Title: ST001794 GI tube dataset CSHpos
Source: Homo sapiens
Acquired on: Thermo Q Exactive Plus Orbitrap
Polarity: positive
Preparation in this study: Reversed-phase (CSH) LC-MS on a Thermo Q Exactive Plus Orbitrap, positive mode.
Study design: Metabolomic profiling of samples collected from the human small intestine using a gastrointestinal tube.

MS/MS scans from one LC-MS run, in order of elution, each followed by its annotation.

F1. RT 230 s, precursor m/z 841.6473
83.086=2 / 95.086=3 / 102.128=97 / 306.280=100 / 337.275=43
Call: No confident match or formula.

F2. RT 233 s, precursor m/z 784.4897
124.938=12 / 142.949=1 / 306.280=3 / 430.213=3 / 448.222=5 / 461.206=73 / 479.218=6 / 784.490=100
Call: No annotation.

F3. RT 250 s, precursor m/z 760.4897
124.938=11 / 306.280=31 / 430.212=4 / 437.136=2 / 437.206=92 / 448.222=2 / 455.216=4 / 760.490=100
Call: No confident match or formula.

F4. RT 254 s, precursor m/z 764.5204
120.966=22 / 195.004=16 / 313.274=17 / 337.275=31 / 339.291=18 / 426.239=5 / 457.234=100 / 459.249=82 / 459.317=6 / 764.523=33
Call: No annotation.

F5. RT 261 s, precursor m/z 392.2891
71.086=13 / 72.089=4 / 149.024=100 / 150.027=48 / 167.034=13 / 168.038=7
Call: No annotation.

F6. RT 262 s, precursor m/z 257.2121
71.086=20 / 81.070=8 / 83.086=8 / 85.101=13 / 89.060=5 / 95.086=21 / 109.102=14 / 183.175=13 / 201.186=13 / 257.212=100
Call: Ion formula C15H29O3+; adduct and structure open. Likely class: Glycerolipids.
Peak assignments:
  257.212: C15H29O3+ (precursor)
  201.186: C12H25O2+ (C3H4O lost)
  183.175: C12H23O+ (C3H6O2 lost)
  109.102: C8H13+ (C7H16O3 lost)
  95.086: C7H11+ (C8H18O3 lost)
  85.101: C6H13+ (C9H16O3 lost)
  83.086: C6H11+ (C9H18O3 lost)
  81.070: C6H9+ (C9H20O3 lost)
  71.086: C5H11+ (C10H18O3 lost)

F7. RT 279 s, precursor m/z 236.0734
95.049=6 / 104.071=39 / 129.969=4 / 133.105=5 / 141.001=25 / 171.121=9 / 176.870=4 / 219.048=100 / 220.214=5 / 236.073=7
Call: No confident match or formula.

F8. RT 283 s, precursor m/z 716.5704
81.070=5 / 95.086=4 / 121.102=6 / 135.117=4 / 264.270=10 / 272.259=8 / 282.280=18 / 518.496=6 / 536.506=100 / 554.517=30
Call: Ion formula C40H78NO9+; adduct and structure open. Likely class: Sphingolipids.
Peak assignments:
  554.517: C34H68NO4+ (C6H10O5 lost)
  536.506: C34H66NO3+ (C6H12O6 lost)
  518.496: C34H64NO2+ (C6H14O7 lost)
  282.280: C18H36NO+
  272.259: C16H34NO2+
  264.270: C18H34N+
  135.117: C10H15+
  121.102: C9H13+
  95.086: C7H11+
  81.070: C6H9+

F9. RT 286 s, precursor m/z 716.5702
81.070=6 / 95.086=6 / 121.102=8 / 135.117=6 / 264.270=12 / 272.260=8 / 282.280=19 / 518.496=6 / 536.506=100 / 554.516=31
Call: Ion formula C40H78NO9+; adduct and structure open. Likely class: Sphingolipids.
Peak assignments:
  554.516: C34H68NO4+ (C6H10O5 lost)
  536.506: C34H66NO3+ (C6H12O6 lost)
  518.496: C34H64NO2+ (C6H14O7 lost)
  282.280: C18H36NO+
  272.260: C16H34NO2+
  264.270: C18H34N+
  135.117: C10H15+
  121.102: C9H13+
  95.086: C7H11+
  81.070: C6H9+

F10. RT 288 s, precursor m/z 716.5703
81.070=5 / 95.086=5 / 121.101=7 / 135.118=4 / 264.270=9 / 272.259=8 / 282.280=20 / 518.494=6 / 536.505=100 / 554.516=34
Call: Ion formula C40H78NO9+; adduct and structure open. Likely class: Sphingolipids.
Peak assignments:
  554.516: C34H68NO4+ (C6H10O5 lost)
  536.505: C34H66NO3+ (C6H12O6 lost)
  518.494: C34H64NO2+ (C6H14O7 lost)
  282.280: C18H36NO+
  272.259: C16H34NO2+
  264.270: C18H34N+
  135.118: C10H15+
  121.101: C9H13+
  95.086: C7H11+
  81.070: C6H9+

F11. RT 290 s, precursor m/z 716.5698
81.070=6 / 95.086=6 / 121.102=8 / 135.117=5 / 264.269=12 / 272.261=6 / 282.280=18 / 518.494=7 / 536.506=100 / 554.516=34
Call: Ion formula C40H78NO9+; adduct and structure open. Likely class: Sphingolipids.
Peak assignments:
  554.516: C34H68NO4+ (C6H10O5 lost)
  536.506: C34H66NO3+ (C6H12O6 lost)
  518.494: C34H64NO2+ (C6H14O7 lost)
  282.280: C18H36NO+
  264.269: C18H34N+
  135.117: C10H15+
  121.102: C9H13+
  95.086: C7H11+
  81.070: C6H9+

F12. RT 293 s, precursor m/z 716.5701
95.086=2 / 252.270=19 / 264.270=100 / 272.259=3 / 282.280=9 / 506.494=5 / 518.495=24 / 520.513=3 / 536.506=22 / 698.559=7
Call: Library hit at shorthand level: HexCer 34:1;O3 | C40H77NO9 | [M+H]+. Sum composition; the individual chains are not resolved. (hexosylceramide).
Peak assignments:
  698.559: C40H76NO8+ (H2O lost)
  536.506: C34H66NO3+ (C6H12O6 lost)
  506.494: C33H64NO2+
  282.280: C18H36NO+
  272.259: C16H34NO2+
  264.270: C18H34N+
  252.270: C17H34N+

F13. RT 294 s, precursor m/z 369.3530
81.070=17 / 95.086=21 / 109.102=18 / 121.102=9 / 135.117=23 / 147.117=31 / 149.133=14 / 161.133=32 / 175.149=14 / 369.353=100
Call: Ion formula C27H45+; adduct and structure open. Likely class: Steroids and steroid derivatives.
Peak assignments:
  369.353: C27H45+ (precursor)
  175.149: C13H19+ (C14H26 lost)
  161.133: C12H17+
  149.133: C11H17+
  147.117: C11H15+
  135.117: C10H15+
  121.102: C9H13+
  109.102: C8H13+
  95.086: C7H11+
  81.070: C6H9+

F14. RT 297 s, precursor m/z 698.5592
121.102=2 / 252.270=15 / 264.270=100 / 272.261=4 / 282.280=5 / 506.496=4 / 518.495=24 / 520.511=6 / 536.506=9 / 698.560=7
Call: Fragments are those of a hexosylceramide. Mass fits HexCer 18:1;O2/16:1, C40H75NO8, as [M+H]+. Double-bond positions are not determined.
Peak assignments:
  698.560: C40H76NO8+ (precursor)
  536.506: C34H66NO3+ (C6H10O5 lost)
  520.511: C34H66NO2+ (C6H10O6 lost)
  518.495: C34H64NO2+ (C6H12O6 lost)
  282.280: C18H36NO+
  264.270: C18H34N+
  252.270: C17H34N+

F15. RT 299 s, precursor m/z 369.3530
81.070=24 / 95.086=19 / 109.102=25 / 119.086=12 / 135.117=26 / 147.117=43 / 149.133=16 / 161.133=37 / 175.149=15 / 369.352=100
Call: Ion formula C27H45+; adduct and structure open. Likely class: Steroids and steroid derivatives.
Peak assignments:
  369.352: C27H45+ (precursor)
  175.149: C13H19+ (C14H26 lost)
  161.133: C12H17+
  149.133: C11H17+
  147.117: C11H15+
  135.117: C10H15+
  119.086: C9H11+
  109.102: C8H13+
  95.086: C7H11+
  81.070: C6H9+

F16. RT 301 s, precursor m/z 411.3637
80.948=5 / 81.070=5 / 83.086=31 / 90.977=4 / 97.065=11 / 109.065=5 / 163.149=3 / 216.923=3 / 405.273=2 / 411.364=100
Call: Ion C29H47O+, likely [M+H]+ of C29H46O; structure open. Likely class: Steroids and steroid derivatives.
Peak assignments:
  411.364: C29H47O+ (precursor)
  163.149: C12H19+
  109.065: C7H9O+
  97.065: C6H9O+
  83.086: C6H11+
  81.070: C6H9+
Ranked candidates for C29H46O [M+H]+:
  0.43 Stigmasta-4,22-dien-3-one, CCC(C=CC(C)C1CCC2C3CCC4=CC(=O)CCC4(C)C3CCC12C)C(C)C
  0.04 CC(=CC(C)C1CCC2C3CCC4=CC(=O)CCC4(C)C3CCC12C)C(C)C(C)C
  0.03 C=C(C)C(C)(C)CCC(C)C1CCC2C3CCC4=CC(=O)CCC4(C)C3CCC12C
  0.03 CCC1CC(C)C2C(CC3C4CCC5=CC(=O)CCC5(C)C4CCC32C)C1C(C)C
  0.47 none of these

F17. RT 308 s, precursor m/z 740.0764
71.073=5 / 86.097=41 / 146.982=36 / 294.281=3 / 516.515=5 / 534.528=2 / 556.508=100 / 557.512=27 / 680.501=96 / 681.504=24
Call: Unassigned.

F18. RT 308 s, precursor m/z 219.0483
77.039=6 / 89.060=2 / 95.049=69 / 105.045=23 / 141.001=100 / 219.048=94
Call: Ion formula C12H11O2S+; adduct and structure open. Likely class: Benzene and substituted derivatives.
Peak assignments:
  219.048: C12H11O2S+ (precursor)
  141.001: C6H5O2S+ (C6H6 lost)
  95.049: C6H7O+ (C6H4OS lost)
  77.039: C6H5+ (C6H6O2S lost)

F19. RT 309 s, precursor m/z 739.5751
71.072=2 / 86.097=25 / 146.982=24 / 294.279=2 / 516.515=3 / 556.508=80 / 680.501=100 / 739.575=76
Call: Ion C40H81N2NaO6P+, likely [M+Na]+ of C40H81N2O6P; structure open. Likely class: Sphingolipids.
Peak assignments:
  739.575: C40H81N2NaO6P+ (precursor)
  680.501: C37H72NNaO6P+ (C3H9N lost)
  556.508: C35H67NNaO2+ (C5H14NO4P lost)
  146.982: C2H5NaO4P+
  86.097: C5H12N+

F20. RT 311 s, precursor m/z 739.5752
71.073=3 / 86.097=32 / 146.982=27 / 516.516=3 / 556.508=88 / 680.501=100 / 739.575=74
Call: Ion C40H81N2NaO6P+, likely [M+Na]+ of C40H81N2O6P; structure open. Likely class: Sphingolipids.
Peak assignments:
  739.575: C40H81N2NaO6P+ (precursor)
  680.501: C37H72NNaO6P+ (C3H9N lost)
  556.508: C35H67NNaO2+ (C5H14NO4P lost)
  146.982: C2H5NaO4P+
  86.097: C5H12N+
